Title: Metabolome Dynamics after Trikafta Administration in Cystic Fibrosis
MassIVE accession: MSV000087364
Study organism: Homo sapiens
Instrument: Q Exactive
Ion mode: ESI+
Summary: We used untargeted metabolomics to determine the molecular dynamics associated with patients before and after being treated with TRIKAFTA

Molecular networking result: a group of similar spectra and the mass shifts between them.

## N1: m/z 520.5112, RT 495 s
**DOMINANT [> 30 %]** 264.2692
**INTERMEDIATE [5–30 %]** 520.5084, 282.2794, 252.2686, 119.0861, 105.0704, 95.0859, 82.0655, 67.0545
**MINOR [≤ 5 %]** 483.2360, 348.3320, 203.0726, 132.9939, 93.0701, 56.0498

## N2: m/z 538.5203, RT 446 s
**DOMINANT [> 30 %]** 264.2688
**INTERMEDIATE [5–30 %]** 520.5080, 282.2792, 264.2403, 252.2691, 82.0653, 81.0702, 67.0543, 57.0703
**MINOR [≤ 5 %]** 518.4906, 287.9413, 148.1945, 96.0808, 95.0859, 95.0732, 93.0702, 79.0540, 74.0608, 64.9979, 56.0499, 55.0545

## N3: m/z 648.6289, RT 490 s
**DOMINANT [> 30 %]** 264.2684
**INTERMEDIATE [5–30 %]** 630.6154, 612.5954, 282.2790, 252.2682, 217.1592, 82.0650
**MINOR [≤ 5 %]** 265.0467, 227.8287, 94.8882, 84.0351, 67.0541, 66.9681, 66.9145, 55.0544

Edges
N3 = N2 +C8H14 (110.1086)
N2 = N1 +H2O (18.0092)

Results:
N2: Head-group and chain ions give ceramide: Cer 18:1;O2/16:0, C34H67NO3, [M+H]+.
N3: Lipid: Cer 18:1;O2/24:1 (C42H81NO3, [M+H]+). Double-bond positions are not determined.
N1: Fragment formulas: 264.2692 C18H34N+, 105.0704 C8H9+. Cer 18:1;O2/16:0, C34H67NO3, [M+H-H2O]+; ceramide by its class-specific fragments.
